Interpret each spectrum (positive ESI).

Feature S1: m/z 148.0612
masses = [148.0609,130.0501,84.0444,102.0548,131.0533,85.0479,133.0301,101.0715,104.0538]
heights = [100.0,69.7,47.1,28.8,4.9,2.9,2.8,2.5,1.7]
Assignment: Losses: H2O (water) to 130.0501, CH2O2 (formic acid (or H2O + CO)) to 102.0548. C5H9NO4, seen as [M+H]+. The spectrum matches glutamic acid, NC(CCC(=O)O)C(=O)O (MSI level 2). (Organic acids and derivatives > Carboxylic acids and derivatives). Elutes at 19 s.

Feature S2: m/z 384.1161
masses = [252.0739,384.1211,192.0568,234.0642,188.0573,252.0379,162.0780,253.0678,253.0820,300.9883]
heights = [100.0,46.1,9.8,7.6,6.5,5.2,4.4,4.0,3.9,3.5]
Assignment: Level 3: C14H17N5O8 | [M+H]+ | S-N6-succinyladenosine or isomer | O=C(O)CC(Nc1ncnc2c1ncn2C1OC(CO)C(O)C1O)C(=O)O. Elutes at 71 s.

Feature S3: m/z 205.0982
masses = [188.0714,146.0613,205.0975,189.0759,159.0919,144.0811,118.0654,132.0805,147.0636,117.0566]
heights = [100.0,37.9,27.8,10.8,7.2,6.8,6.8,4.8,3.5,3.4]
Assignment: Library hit: Tryptophan; C11H12N2O2; [M+H]+; NC(Cc1c[nH]c2ccccc12)C(=O)O. The spectrum does not separate it from O=C(O)CNCc1c[nH]c2ccccc12. Belongs to Organoheterocyclic compounds > Indoles and derivatives. Elutes at 80 s.

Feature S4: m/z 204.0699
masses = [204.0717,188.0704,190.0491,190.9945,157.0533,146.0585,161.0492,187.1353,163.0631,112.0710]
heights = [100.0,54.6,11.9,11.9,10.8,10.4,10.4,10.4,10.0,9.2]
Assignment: Unassigned. Elutes at 92 s.

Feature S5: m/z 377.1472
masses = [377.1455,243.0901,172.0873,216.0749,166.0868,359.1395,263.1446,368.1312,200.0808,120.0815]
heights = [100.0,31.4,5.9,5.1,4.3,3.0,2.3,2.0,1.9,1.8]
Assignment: Assigned ions: 172.0873 C10H10N3+, 166.0868 C9H12NO2+. Riboflavin, Cc1cc2nc3c(=O)[nH]c(=O)nc-3n(CC(O)C(O)C(O)CO)c2cc1C or a close isomer (C17H20N4O6, [M+H]+). Likely class: Pteridines and derivatives. Elutes at 106 s.
Candidates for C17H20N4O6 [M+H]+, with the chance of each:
- Riboflavin, Cc1cc2nc3c(=O)[nH]c(=O)nc-3n(CC(O)C(O)C(O)CO)c2cc1C 0.44
- something else 0.56

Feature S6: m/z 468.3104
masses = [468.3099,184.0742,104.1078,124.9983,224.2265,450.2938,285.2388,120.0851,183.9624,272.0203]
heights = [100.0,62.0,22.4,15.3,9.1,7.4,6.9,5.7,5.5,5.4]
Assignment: Assigned ions: 184.0742 C5H15NO4P+, 104.1078 C5H14NO+. lysophosphatidylcholine; LPC 14:0; C22H46NO7P; [M+H]+. The spectrum gives chain length, not branching or attachment site. Elutes at 206 s.

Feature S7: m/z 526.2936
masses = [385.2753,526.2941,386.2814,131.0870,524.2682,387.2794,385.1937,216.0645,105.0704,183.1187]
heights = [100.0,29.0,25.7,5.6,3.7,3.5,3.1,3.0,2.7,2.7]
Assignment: [M+H]+ of LPE 22:6, C27H44NO7P (rule-based lipid annotation). Elutes at 221 s.

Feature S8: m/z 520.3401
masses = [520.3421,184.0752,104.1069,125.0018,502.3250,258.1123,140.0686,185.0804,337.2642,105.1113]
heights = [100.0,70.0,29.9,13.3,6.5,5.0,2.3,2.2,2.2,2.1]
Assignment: Fragment formulas: 184.0752 C12H10NO+, 104.1069 C5H14NO+. lysophosphatidylcholine; LPC 18:2; C26H50NO7P; [M+H]+. The chain is known only by its carbons and double bonds. Elutes at 230 s.

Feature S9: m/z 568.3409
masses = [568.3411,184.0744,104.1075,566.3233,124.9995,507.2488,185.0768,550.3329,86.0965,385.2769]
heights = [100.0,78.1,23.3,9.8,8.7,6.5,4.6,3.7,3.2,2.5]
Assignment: Fragments: 184.0744 C5H15NO4P+, 124.9995 C2H6O4P+, 104.1075 C5H14NO+. LPC 22:6, C30H50NO7P, [M+H]+; lysophosphatidylcholine by its class-specific fragments. The chain is known only by its carbons and double bonds. Elutes at 232 s.

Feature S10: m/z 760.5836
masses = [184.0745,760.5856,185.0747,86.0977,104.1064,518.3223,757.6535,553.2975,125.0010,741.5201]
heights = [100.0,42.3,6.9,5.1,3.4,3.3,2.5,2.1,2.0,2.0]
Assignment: [M+H]+ of PC 34:1, C42H82NO8P (rule-based lipid annotation). Elutes at 237 s.

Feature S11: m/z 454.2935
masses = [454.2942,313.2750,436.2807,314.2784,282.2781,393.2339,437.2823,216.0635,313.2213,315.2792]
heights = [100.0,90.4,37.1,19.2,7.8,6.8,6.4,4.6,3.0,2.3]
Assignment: Peaks explained: 436.2807 C21H43NO6P+, 313.2750 C19H37O3+. Fragments are those of a lysophosphatidylethanolamine. Mass fits LPE 16:0, C21H44NO7P, as [M+H]+. Elutes at 243 s.

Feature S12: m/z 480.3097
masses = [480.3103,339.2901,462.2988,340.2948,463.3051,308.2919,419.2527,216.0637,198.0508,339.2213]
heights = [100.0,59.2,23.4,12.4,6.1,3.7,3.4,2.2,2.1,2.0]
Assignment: Peaks explained: 462.2988 C23H45NO6P+, 339.2901 C21H39O3+. Fragments are those of a lysophosphatidylethanolamine. Mass fits LPE 18:1, C23H46NO7P, as [M+H]+. Elutes at 254 s.

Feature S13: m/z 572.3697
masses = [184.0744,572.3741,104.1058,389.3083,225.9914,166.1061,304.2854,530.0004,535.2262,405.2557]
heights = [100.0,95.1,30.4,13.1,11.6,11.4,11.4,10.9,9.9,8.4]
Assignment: Assigned ions: 304.2854 C17H38NO3+, 225.9914 C8H5NO5P+, 184.0744 C5H15NO4P+. Lipid: LPC 22:4 (C30H54NO7P, [M+H]+). The chain is known only by its carbons and double bonds. Elutes at 272 s.

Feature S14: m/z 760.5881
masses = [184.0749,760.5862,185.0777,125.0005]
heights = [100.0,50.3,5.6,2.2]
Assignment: Lipid: PC 34:1 (C42H82NO8P, [M+H]+). Elutes at 275 s.

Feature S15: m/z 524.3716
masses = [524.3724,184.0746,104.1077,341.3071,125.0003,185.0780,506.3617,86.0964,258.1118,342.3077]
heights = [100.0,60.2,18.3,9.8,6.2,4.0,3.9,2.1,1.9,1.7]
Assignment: Assigned ions: 341.3071 C21H41O3+, 184.0746 C5H15NO4P+, 125.0003 C2H6O4P+, 104.1077 C5H14NO+. Fragments are those of a lysophosphatidylcholine. Mass fits LPC 18:0, C26H54NO7P, as [M+H]+. Elutes at 302 s.

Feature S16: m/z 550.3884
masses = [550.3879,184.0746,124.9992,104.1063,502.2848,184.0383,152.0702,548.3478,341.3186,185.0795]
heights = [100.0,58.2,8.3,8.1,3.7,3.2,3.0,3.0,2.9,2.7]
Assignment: Fragments: 184.0746 C5H15NO4P+, 184.0383 C4H11NO5P+, 124.9992 C2H6O4P+, 104.1063 C5H14NO+. lysophosphatidylcholine; LPC 20:1; C28H56NO7P; [M+H]+. Elutes at 316 s.

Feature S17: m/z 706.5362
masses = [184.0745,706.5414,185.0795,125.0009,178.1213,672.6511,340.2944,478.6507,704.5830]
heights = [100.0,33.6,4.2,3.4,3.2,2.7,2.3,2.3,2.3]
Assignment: [M+H]+ of PC 30:0, C38H76NO8P (rule-based lipid annotation). Only the total of carbons and double bonds is known. Elutes at 421 s.

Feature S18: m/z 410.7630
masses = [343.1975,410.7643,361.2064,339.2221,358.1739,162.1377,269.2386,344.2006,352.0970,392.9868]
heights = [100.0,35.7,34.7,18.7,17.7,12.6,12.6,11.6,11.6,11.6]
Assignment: Not annotated. Elutes at 426 s.

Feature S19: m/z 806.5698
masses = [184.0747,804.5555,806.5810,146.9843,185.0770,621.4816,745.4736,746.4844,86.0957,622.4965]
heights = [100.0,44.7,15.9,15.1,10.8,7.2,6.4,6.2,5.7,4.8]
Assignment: Main product ions: 184.0747 C5H15NO4P+, 146.9843 C4H4O4P+, 86.0957 C5H12N+. Likely formula C46H80NO8P ([M+H]+, ion C46H81NO8P+). Likely class: Glycerophospholipids. Elutes at 434 s.

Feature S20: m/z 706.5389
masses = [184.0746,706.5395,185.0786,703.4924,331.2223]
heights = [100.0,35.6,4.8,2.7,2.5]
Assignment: Level 3: PC 30:0 | C38H76NO8P | [M+H]+. Elutes at 459 s.

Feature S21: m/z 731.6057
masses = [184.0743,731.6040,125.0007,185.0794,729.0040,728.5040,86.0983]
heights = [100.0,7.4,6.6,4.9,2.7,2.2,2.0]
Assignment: Fragments: 184.0743 C5H15NO4P+, 125.0007 C2H6O4P+. [M+H]+ of SM 36:1;O2, C41H83N2O6P (rule-based lipid annotation). Sum composition; the individual chains are not resolved. Elutes at 530 s.

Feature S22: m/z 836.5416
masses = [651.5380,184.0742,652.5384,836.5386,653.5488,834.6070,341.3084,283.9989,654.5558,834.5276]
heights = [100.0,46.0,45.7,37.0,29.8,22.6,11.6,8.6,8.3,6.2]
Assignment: Lipid: PS 40:6 (C46H78NO10P, [M+H]+). Elutes at 547 s.

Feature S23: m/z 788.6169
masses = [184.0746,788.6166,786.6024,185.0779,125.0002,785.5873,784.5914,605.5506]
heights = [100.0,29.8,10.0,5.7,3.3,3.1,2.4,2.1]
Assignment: [M+H]+ of PC 36:1, C44H86NO8P (rule-based lipid annotation). Elutes at 558 s.

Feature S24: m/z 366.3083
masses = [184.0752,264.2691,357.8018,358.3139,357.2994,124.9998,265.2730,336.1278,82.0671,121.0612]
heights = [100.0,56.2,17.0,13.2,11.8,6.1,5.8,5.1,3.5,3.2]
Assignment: No annotation. Elutes at 571 s.

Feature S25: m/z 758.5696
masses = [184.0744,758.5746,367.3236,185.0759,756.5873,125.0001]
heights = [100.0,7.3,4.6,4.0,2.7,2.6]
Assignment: Lipid: PC 34:2 (C42H80NO8P, [M+H]+). Sum composition; the individual chains are not resolved. Elutes at 572 s.

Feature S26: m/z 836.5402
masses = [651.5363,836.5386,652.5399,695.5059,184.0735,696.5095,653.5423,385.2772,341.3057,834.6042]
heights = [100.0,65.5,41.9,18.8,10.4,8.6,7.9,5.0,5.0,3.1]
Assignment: Lipid: PS 40:6 (C46H78NO10P, [M+H]+). Elutes at 581 s.

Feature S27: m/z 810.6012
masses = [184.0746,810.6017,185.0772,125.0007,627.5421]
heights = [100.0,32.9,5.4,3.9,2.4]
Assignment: phosphatidylcholine; PC 38:4; C46H84NO8P; [M+H]+. Elutes at 675 s.

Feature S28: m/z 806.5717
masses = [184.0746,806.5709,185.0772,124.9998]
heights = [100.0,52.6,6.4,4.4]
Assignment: Peaks explained: 184.0746 C5H15NO4P+, 124.9998 C2H6O4P+. phosphatidylcholine; PC 38:6; C46H80NO8P; [M+H]+. Elutes at 766 s.

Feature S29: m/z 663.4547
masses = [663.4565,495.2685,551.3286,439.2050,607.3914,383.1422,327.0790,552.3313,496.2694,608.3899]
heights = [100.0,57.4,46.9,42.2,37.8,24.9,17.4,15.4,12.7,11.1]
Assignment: Peaks explained: 551.3286 C34H48O4P+, 495.2685 C30H40O4P+. [M+H]+, C42H63O4P, CC(C)(C)c1ccc(OP(=O)(Oc2ccc(C(C)(C)C)cc2C(C)(C)C)Oc2ccc(C(C)(C)C)cc2C(C)(C)C)c(C(C)(C)C)c1, Tris(2,4-di-tert-butylphenyl)phosphate [level 2] No standard was run, so an isomer is possible. Elutes at 776 s.

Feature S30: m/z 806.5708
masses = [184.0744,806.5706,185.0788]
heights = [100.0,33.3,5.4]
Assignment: PC 38:6, C46H80NO8P, [M+H]+; phosphatidylcholine by its class-specific fragments. Elutes at 800 s.

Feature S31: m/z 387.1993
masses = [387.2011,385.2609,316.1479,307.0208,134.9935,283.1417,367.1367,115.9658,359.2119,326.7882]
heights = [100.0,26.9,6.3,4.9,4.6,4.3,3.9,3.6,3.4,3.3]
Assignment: No annotation. Elutes at 802 s.

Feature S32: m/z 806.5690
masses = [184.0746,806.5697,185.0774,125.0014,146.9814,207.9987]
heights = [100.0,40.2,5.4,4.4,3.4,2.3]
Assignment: Likely formula C46H80NO8P ([M+H]+, ion C46H81NO8P+). Likely class: Glycerophospholipids. Elutes at 877 s.

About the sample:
Organism: Mus musculus
Mass spectrometer: Bruker impact HD (Q-TOF)
Preparation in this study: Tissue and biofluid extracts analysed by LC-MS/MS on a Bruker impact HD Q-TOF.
Treatment: poly(I:C) (maternal immune stimulation)
Material: maternal brain
Time: embryonic day 17.5
Dataset: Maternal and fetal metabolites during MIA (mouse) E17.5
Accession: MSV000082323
